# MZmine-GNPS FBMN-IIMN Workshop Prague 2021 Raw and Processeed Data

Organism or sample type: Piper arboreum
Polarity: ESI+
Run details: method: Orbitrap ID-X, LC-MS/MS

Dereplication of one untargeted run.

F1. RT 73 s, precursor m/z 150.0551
mz[55.934]=70
mz[67.934]=68
mz[71.929]=44
mz[72.937]=85
mz[90.947]=58
mz[94.065]=554 (C6H8N+ (C2O2 lost))
mz[99.003]=42
mz[122.019]=55
mz[122.060]=999 (C7H8NO+ (CO lost))
mz[150.055]=165 (C8H8NO2+ precursor)
Annotation: Ion formula C8H8NO2+; adduct and structure open.

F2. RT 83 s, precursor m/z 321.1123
mz[103.054]=69 (C8H7+)
mz[131.049]=442 (C9H7O+)
mz[135.044]=350 (C8H7O2+)
mz[149.059]=999 (C9H9O2+)
mz[161.059]=879 (C10H9O2+)
mz[172.037]=446
mz[173.060]=261 (C11H9O2+)
mz[185.059]=56 (C12H9O2+)
mz[263.107]=49 (C18H15O2+ (C2H2O2 lost))
mz[291.101]=46 (C19H15O3+ (CH2O lost))
Annotation: Ion formula C20H17O4+; adduct and structure open.

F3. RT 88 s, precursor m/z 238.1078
mz[55.934]=63
mz[84.959]=52
mz[91.054]=142 (C7H7+)
mz[119.049]=148 (C8H7O+)
mz[143.049]=90 (C10H7O+ (C2H9NO3 lost))
mz[151.075]=373 (C9H11O2+ (C3H5NO2 lost))
mz[160.076]=51 (C10H10NO+ (C2H6O3 lost))
mz[175.075]=213 (C11H11O2+ (CH5NO2 lost))
mz[177.079]=199 (C10H11NO2+•)
mz[192.102]=999 (C11H14NO2+ (CH2O2 lost))
Annotation: C12H16NO4+; most likely C12H15NO4 as [M+H]+. No structure assigned. Likely class: Tetrahydroisoquinolines.
Possible structures for C12H15NO4 [M+H]+ (probability): 0.33 Salsoline-1-carboxylate, COc1cc2c(cc1O)CCNC2(C)C(=O)O; 0.10 COc1cc(O)cc2c1C(C)NC(C(=O)O)C2; 0.57 other

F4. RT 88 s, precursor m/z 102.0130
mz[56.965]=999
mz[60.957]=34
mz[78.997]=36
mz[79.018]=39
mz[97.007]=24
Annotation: No annotation.

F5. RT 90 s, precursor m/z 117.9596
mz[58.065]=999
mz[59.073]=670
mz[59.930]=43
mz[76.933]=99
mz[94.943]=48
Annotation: Unassigned.

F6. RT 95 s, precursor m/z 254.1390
mz[60.081]=651 (C3H10N+)
mz[91.054]=72 (C7H7+)
mz[93.033]=34
mz[111.044]=241 (C6H7O2+)
mz[119.049]=67 (C8H7O+)
mz[125.059]=520 (C7H9O2+)
mz[149.060]=710 (C9H9O2+)
mz[153.055]=999 (C8H9O3+)
mz[177.055]=55 (C10H9O3+ (C3H11NO lost))
mz[195.065]=36
Annotation: Ion formula C13H20NO4+; adduct and structure open. Likely class: Carboxylic acids and derivatives.

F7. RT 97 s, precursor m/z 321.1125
mz[103.054]=77 (C8H7+)
mz[131.049]=393 (C9H7O+)
mz[135.044]=375 (C8H7O2+)
mz[143.050]=45 (C10H7O+)
mz[149.059]=999 (C9H9O2+)
mz[161.059]=797 (C10H9O2+)
mz[173.060]=215 (C11H9O2+)
mz[185.060]=95 (C12H9O2+)
mz[233.096]=59 (C17H13O+ (C3H4O3 lost))
mz[263.106]=59 (C18H15O2+ (C2H2O2 lost))
Annotation: Ion formula C20H17O4+; adduct and structure open.

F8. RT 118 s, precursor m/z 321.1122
mz[103.054]=61 (C8H7+)
mz[131.049]=417 (C9H7O+)
mz[135.044]=358 (C8H7O2+)
mz[149.059]=999 (C9H9O2+)
mz[161.059]=865 (C10H9O2+)
mz[173.060]=260 (C11H9O2+)
mz[185.060]=61 (C12H9O2+)
mz[205.100]=71 (C16H13+)
mz[233.097]=74
mz[263.105]=81 (C18H15O2+ (C2H2O2 lost))
Annotation: Ion formula C20H17O4+; adduct and structure open.

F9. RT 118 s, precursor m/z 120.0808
mz[53.038]=29
mz[77.038]=32
mz[78.930]=34
mz[78.997]=77
mz[91.054]=211 (C7H7+ (CH3N lost))
mz[93.069]=98 (C7H9+ (HCN lost))
mz[95.049]=369
mz[97.007]=182
mz[103.054]=999 (C8H7+ (NH3 lost))
mz[120.080]=236 (C8H10N+ precursor)
Annotation: Ion formula C8H10N+; adduct and structure open.

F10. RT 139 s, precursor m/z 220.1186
mz[55.934]=122
mz[57.070]=209 (C4H9+)
mz[67.054]=169 (C5H7+)
mz[70.028]=190 (C3H4NO+)
mz[72.044]=248 (C3H6NO+)
mz[84.959]=234
mz[85.064]=128 (C5H9O+)
mz[90.055]=999 (C3H8NO2+)
mz[116.034]=157 (C4H6NO3+)
mz[124.076]=284 (C7H10NO+ (C2H8O4 lost))
Annotation: Formula C9H17NO5, ion [M+H]+. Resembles pantothenic acid (CC(C)(CO)C(O)C(=O)NCCC(=O)O) but not peak for peak; possibly an isomer. Belongs to Organic oxygen compounds / Organooxygen compounds.

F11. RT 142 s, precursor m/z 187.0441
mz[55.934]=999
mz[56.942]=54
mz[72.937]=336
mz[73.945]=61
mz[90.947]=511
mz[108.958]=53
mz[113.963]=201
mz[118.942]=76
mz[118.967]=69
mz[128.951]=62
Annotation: No annotation.

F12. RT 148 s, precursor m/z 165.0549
mz[65.038]=79 (C5H5+)
mz[82.942]=31
mz[91.054]=999 (C7H7+ (C2H2O3 lost))
mz[95.049]=79 (C6H7O+ (C3H2O2 lost))
mz[98.955]=44
mz[100.952]=58
mz[116.966]=55
mz[118.963]=132
mz[119.049]=890 (C8H7O+ (CH2O2 lost))
mz[147.044]=219 (C9H7O2+ (H2O lost))
Annotation: Ion formula C9H9O3+; adduct and structure open. Likely class: Cinnamic acids and derivatives.

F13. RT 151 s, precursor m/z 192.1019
mz[58.065]=364 (C3H8N+)
mz[59.073]=40
mz[81.070]=27
mz[82.933]=78
mz[84.098]=25
mz[107.049]=369 (C7H7O+ (C4H7NO lost))
mz[118.954]=77
mz[128.987]=56
mz[135.044]=999 (C8H7O2+ (C3H7N lost))
mz[165.090]=32
Annotation: Ion formula C11H14NO2+; adduct and structure open.

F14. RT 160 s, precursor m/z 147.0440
mz[65.038]=165 (C5H5+ (C4H2O2 lost))
mz[91.054]=999 (C7H7+ (C2O2 lost))
mz[119.049]=268 (C8H7O+ (CO lost))
mz[147.044]=22 (C9H7O2+ precursor)
Annotation: Ion formula C9H7O2+; adduct and structure open.

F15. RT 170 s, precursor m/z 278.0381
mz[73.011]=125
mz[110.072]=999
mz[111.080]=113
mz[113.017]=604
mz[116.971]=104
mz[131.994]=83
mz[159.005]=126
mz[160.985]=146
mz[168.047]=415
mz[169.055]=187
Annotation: Unassigned.

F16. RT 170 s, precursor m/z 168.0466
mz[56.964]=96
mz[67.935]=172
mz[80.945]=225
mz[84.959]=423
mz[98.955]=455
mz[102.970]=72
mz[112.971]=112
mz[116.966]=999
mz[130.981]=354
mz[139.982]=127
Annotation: No annotation.

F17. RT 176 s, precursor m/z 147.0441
mz[65.038]=179 (C5H5+ (C4H2O2 lost))
mz[91.054]=999 (C7H7+ (C2O2 lost))
mz[119.049]=276 (C8H7O+ (CO lost))
Annotation: Ion formula C9H7O2+; adduct and structure open.

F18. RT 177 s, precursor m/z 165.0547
mz[65.038]=64 (C5H5+)
mz[91.054]=999 (C7H7+ (C2H2O3 lost))
mz[95.049]=55 (C6H7O+ (C3H2O2 lost))
mz[119.049]=878 (C8H7O+ (CH2O2 lost))
mz[147.044]=236 (C9H7O2+ (H2O lost))
Annotation: Ion formula C9H9O3+; adduct and structure open. Likely class: Cinnamic acids and derivatives.

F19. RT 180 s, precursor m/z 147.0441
mz[65.038]=179 (C5H5+ (C4H2O2 lost))
mz[91.054]=999 (C7H7+ (C2O2 lost))
mz[119.049]=270 (C8H7O+ (CO lost))
Annotation: Ion formula C9H7O2+; adduct and structure open.

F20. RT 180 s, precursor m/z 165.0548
mz[65.039]=67 (C5H5+)
mz[91.054]=999 (C7H7+ (C2H2O3 lost))
mz[95.049]=69 (C6H7O+ (C3H2O2 lost))
mz[118.964]=33
mz[119.049]=941 (C8H7O+ (CH2O2 lost))
mz[147.045]=247 (C9H7O2+ (H2O lost))
Annotation: Ion formula C9H9O3+; adduct and structure open.
